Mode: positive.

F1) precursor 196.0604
MAIN PEAKS: 136.0389 [C7H6NO2+ (loss of C2H4O2)],178.0499 [C9H8NO3+ (loss of H2O)],196.0603 [C9H10NO4+ (precursor)]
OTHER PEAKS: 108.0440,137.0427,152.0707 [C8H10NO2+ (loss of CO2)],179.0533
Assignment: Ion formula C9H10NO4+; adduct and structure open. Estimated probability 1.00. RT = 2.0 min

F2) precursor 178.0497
MAIN PEAKS: 108.0440 [C6H6NO+ (loss of C3H2O2)],136.0395 [C7H6NO2+ (loss of C2H2O)],178.0500 [C9H8NO3+ (precursor)]
OTHER PEAKS: 80.0496 [C5H6N+ (loss of C4H2O3)],137.0419,150.0549 [C8H8NO2+ (loss of CO)]
Assignment: Ion formula C9H8NO3+; adduct and structure open. Likely class: Benzene and substituted derivatives. Estimated probability 1.00. RT = 2.0 min

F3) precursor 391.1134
MAIN PEAKS: 136.0391 [C7H6NO2+],178.0499 [C9H8NO3+],196.0602 [C9H10NO4+]
OTHER PEAKS: 179.0538,197.0636
Assignment: Ion formula C18H19N2O8+; adduct and structure open. Likely class: Benzene and substituted derivatives. Estimated probability 1.00. RT = 2.0 min

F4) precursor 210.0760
MAIN PEAKS: 136.0388 [C7H6NO2+ (loss of C3H6O2)],192.0650 [C10H10NO3+ (loss of H2O)],210.0755 [C10H12NO4+ (precursor)]
OTHER PEAKS: 137.0450,166.0863 [C9H12NO2+ (loss of CO2)],193.0669
Assignment: Ion formula C10H12NO4+; adduct and structure open. Estimated probability 1.00. RT = 2.5 min

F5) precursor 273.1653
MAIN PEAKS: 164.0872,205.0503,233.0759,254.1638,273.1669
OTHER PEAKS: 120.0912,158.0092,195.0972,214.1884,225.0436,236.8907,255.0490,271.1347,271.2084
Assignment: No confident match or formula. RT = 2.8 min

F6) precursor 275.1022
MAIN PEAKS: 229.0971 [C13H13N2O2+ (loss of CH2O2)],257.0915 [C14H13N2O3+ (loss of H2O)],258.0938,275.1028 [C14H15N2O4+ (precursor)]
OTHER PEAKS: 171.0676,185.0710 [C11H9N2O+ (loss of C3H6O3)],201.0666,201.1038,213.0645
Assignment: C14H15N2O4+; most likely C14H14N2O4 as [M+H]+. No structure assigned. Likely class: Pyridines and derivatives. Estimated probability 0.94. RT = 3.7 min

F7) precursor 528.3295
MAIN PEAKS: 339.2695 [C24H35O+],492.3106 [C31H42NO4+ (loss of 2 H2O)],493.3091,494.3194,508.3054,510.3214 [C31H44NO5+ (loss of H2O)],526.3149,528.3356 [C31H46NO6+ (precursor)]
OTHER PEAKS: 147.1169 [C11H15+],337.2516 [C24H33O+],355.2634 [C24H35O2+],490.2909,509.3097,511.3297
Assignment: C31H46NO6+; most likely C31H45NO6 as [M+H]+. No structure assigned. Likely class: Steroids and steroid derivatives. Estimated probability 0.98. RT = 5.5 min.
Structure candidates for C31H45NO6 [M+H]+, most likely first: CC(CCC(=O)Nc1ccc(O)c(C(=O)O)c1)C1CCC2C3CCC4CC(O)CCC4(C)C3CC(O)C12C (in silico) (12%) | CC(CCC(=O)Nc1ccc(O)c(C(=O)O)c1)C1CCC2C3C(O)CC4CC(O)CCC4(C)C3CCC12C (7%) | none of these (81%)

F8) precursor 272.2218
MAIN PEAKS: 90.0544 [C3H8NO2+],95.0867,175.1132,183.1725,272.2251
OTHER PEAKS: 97.0911,109.1024,127.1065,147.1145,151.1054,151.1485 [C11H19+],188.1343,211.1673,255.1950 [C15H27O3+ (loss of NH3)]
Assignment: C15H30NO3+; most likely C15H29NO3 as [M+H]+. No structure assigned. Likely class: Carboxylic acids and derivatives. Estimated probability 0.90. RT = 5.7 min.
Structure candidates for C15H29NO3 [M+H]+, most likely first: 2-(dodecanoylamino)propanoic acid, CCCCCCCCCCCC(=O)NC(C)C(=O)O (14%) | N-Dodecanoyl-N-methylglycine, CCCCCCCCCCCC(=O)N(C)CC(=O)O (11%) | none of these (75%)

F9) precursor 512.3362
MAIN PEAKS: 341.2847 [C24H37O+],494.3263 [C31H44NO4+ (loss of H2O)],495.3291,512.3345
OTHER PEAKS: 89.0589,154.0501,163.1484 [C12H19+],177.1249,236.0884,318.1743,323.2737 [C24H35+],496.3303
Assignment: C31H46NO5+; most likely C31H45NO5 as [M+H]+. No structure assigned. Estimated probability 0.98. RT = 6.3 min.
Structure candidates for C31H45NO5 [M+H]+, most likely first: CC(CCC(=O)Nc1ccc(O)c(C(=O)O)c1)C1CCC2C3CCC4CC(O)CCC4(C)C3CCC12C (in silico) (15%) | CC(CCC(=O)Nc1ccc(O)c(C(=O)O)c1)C1CCC2C3C(O)CC4CCCCC4(C)C3CCC12C (3%) | none of these (82%)

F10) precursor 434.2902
MAIN PEAKS: 136.0390 [C7H6NO2+],141.1268 [C9H17O+],154.0494 [C7H8NO3+],281.2456 [C18H33O2+],299.2585 [C18H35O3+],416.2805 [C25H38NO4+ (loss of H2O)],434.2893 [C25H40NO5+ (precursor)]
OTHER PEAKS: 95.0874,137.0430,245.2264 [C18H29+],253.2522 [C17H33O+],263.2363 [C18H31O+],300.2628,417.2846
Assignment: Ion formula C25H40NO5+; adduct and structure open. Likely class: Benzene and substituted derivatives. Estimated probability 0.99. RT = 6.6 min

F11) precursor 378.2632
MAIN PEAKS: 136.0388 [C7H6NO2+],378.2629 [C22H36NO4+ (precursor)]
OTHER PEAKS: 85.0909,95.0926,110.0625,124.0386 [C6H6NO2+],155.0507,161.0513,164.0260,225.2170,243.1142,247.1608,311.7408,360.2513 [C22H34NO3+ (loss of H2O)]
Assignment: Ion formula C22H36NO4+; adduct and structure open. Estimated probability 0.93. RT = 7.1 min

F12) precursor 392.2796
MAIN PEAKS: 136.0388 [C7H6NO2+],392.2798 [C23H38NO4+ (precursor)]
OTHER PEAKS: 81.0695 [C6H9+],83.0841,95.0866,108.0453 [C6H6NO+],109.1003,110.0592 [C6H8NO+],137.0425,154.0500 [C7H8NO3+],239.2386,348.2893 [C22H38NO2+ (loss of CO2)],374.2686 [C23H36NO3+ (loss of H2O)],375.2733
Assignment: Ion formula C23H38NO4+; adduct and structure open. Likely class: Benzene and substituted derivatives. Estimated probability 1.00. RT = 7.4 min

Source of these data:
Source: Homo sapiens
Acquired on: maXis
Preparation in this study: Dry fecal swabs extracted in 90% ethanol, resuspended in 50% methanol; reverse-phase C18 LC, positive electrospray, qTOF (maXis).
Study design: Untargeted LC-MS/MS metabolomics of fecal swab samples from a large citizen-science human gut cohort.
Clinical group: unhealthy (not otherwise specified)
Extract: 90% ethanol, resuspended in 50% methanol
Material: feces
Data set: AmericanGut3K dataset
Keywords: Fecal
